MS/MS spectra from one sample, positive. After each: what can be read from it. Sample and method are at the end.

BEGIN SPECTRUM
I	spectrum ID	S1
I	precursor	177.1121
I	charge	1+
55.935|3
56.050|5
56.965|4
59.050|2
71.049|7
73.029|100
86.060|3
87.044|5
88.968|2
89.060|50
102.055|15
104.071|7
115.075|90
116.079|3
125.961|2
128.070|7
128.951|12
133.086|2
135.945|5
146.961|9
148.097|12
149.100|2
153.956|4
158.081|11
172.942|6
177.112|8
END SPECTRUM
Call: Fragments: 115.075 C6H11O2+, 89.060 C4H9O2+, 73.029 C3H5O2+, 71.049 C4H7O+. The ion is C8H17O4+. Estimated probability 1.00. Retention time: 54 s.

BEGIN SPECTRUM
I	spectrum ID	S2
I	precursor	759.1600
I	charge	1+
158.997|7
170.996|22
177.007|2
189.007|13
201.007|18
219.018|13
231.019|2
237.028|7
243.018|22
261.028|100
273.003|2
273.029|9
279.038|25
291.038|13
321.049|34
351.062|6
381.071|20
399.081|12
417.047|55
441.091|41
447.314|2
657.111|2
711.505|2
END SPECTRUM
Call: Not annotated. Retention time: 62 s.

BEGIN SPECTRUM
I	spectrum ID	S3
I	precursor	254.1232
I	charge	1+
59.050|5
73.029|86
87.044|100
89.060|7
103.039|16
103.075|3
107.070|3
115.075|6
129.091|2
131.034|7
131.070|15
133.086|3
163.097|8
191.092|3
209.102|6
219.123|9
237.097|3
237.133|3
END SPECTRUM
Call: Likely formula C9H16O7 ([M+NH4]+, ion C9H20NO7+). Estimated probability 0.96. Retention time: 70 s.

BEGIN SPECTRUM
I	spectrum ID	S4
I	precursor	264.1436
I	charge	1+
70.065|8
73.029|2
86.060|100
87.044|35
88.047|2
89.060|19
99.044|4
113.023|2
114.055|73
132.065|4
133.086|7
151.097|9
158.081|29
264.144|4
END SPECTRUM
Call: Likely formula C11H21NO6 ([M+H]+, ion C11H22NO6+). Class: Carboxylic acids and derivatives. Estimated probability 0.97. Retention time: 70 s.

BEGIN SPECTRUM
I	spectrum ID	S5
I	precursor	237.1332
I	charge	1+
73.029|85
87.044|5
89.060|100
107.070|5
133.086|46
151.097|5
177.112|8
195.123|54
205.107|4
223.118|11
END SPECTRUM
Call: The ion is C10H21O6+. Estimated probability 1.00. Retention time: 72 s.

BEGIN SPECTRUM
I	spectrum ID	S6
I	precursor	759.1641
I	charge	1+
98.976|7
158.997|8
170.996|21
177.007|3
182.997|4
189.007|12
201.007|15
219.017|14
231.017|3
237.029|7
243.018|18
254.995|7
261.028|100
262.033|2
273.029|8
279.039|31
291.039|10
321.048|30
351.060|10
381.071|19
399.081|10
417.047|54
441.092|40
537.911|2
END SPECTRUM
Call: Not annotated. Retention time: 73 s.

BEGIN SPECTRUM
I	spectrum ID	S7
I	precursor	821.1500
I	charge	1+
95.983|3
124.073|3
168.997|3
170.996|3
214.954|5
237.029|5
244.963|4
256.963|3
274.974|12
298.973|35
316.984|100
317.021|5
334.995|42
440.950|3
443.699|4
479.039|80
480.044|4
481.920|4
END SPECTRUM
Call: No confident match or formula. Retention time: 76 s.

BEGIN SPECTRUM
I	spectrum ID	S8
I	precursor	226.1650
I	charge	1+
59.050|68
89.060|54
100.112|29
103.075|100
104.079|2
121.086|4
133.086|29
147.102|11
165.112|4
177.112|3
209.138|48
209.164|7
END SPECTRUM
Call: The ion is C9H24NO5+. Class: Organooxygen compounds. Estimated probability 1.00. Retention time: 77 s.

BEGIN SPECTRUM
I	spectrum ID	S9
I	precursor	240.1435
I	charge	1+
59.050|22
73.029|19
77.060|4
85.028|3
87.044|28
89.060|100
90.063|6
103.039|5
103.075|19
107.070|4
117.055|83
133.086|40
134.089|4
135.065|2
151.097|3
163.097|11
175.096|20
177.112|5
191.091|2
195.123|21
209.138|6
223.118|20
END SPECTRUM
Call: The ion is C9H22NO6+. Class: Carboxylic acids and derivatives. Estimated probability 1.00. Retention time: 78 s.

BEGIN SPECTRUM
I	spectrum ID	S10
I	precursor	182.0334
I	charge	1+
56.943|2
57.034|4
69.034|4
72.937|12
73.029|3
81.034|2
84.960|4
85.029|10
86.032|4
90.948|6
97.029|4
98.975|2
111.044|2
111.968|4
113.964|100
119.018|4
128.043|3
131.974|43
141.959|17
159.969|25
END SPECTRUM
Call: Unknown. Retention time: 80 s.

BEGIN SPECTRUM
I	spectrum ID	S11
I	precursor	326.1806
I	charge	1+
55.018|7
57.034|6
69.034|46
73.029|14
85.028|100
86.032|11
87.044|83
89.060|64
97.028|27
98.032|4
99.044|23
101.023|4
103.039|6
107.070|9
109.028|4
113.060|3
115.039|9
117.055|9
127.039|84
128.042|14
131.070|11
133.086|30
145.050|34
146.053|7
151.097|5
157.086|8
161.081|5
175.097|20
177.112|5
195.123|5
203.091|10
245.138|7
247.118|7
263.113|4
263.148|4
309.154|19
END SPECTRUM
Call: Fragment formulas: 127.039 C6H7O3+, 85.028 C4H5O2+. Likely formula C13H24O8 ([M+NH4]+, ion C13H28NO8+). Estimated probability 0.94. Retention time: 84 s.

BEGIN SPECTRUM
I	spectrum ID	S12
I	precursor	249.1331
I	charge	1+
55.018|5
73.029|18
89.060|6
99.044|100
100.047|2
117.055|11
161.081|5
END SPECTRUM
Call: The ion is C11H21O6+. Estimated probability 0.99. Retention time: 87 s.
Chance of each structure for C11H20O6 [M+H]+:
2-[2-[2-(2-hydroxyethoxy)ethoxy]ethoxy]ethyl prop-2-enoate, C=CC(=O)OCCOCCOCCOCCO: 0.23
O=C1CCOCCOCCOCCOCCO1 (in silico): 0.04
other: 0.73

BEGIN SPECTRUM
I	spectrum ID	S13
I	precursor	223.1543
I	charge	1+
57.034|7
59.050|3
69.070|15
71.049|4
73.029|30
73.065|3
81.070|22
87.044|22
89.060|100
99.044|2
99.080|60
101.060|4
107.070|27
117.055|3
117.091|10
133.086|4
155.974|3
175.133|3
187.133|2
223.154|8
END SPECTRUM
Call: Likely formula C10H22O5 ([M+H]+, ion C10H23O5+). Class: Organooxygen compounds. Estimated probability 0.96. Retention time: 88 s.
Chance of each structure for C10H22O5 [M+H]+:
2-ethyl-2-[2-(2-hydroxyethoxy)ethoxymethyl]propane-1,3-diol, CCC(CO)(CO)COCCOCCO: 0.45
other: 0.55

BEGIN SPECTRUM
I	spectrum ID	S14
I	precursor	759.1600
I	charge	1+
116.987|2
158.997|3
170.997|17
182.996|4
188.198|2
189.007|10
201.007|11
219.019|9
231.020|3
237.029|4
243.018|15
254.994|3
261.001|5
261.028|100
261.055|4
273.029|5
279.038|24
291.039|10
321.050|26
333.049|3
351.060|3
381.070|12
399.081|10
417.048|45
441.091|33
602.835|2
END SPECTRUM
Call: Unassigned. Retention time: 89 s.

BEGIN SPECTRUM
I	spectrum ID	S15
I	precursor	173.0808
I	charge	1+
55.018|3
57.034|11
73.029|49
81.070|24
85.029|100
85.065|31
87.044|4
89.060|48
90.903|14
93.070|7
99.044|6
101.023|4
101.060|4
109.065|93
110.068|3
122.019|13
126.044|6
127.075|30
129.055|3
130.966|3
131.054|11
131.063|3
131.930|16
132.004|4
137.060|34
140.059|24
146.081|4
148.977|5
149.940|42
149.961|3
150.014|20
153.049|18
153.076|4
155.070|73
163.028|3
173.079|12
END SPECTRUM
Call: Likely formula C8H12O4 ([M+H]+, ion C8H13O4+). Estimated probability 0.83. Retention time: 90 s.

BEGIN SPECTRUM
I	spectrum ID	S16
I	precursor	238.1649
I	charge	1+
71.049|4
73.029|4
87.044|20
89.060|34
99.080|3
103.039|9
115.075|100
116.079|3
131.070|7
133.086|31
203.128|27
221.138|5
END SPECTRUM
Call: The ion is C10H24NO5+. Class: Organooxygen compounds. Estimated probability 1.00. Retention time: 91 s.

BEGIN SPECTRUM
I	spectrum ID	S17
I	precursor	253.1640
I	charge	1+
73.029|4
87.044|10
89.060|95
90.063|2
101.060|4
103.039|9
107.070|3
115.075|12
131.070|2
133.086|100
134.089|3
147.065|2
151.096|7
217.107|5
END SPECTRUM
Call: Main product ions: 103.039 C4H7O3+, 89.060 C4H9O2+, 87.044 C4H7O2+. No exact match. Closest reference: Hexaethylene glycol, OCCOCCOCCOCCOCCOCCO ([M+H]+ 283.1751), shifted by -30.0106 (-CH2O). Ion C11H25O6+, neutral C11H24O6. The formula is firmer than the structure. Retention time: 92 s.

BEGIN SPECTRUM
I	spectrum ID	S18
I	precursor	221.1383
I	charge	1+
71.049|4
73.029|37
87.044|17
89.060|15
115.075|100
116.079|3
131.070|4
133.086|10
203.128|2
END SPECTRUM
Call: Likely formula C10H20O5 ([M+H]+, ion C10H21O5+). Estimated probability 0.90. Retention time: 92 s.
Chance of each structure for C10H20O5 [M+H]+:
4-[2-[2-(2-hydroxyethoxy)ethoxy]ethoxy]butan-2-one, CC(=O)CCOCCOCCOCCO: 0.46
2-[2-[2-(2-ethenoxyethoxy)ethoxy]ethoxy]ethanol, C=COCCOCCOCCOCCO: 0.09
other: 0.45

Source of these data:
Source given for the study: environmental samples
Instrument: Q Exactive
Preparation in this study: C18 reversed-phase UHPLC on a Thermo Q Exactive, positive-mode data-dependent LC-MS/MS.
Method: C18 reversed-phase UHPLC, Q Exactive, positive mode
Title: EMP 500 Metabolomics
MassIVE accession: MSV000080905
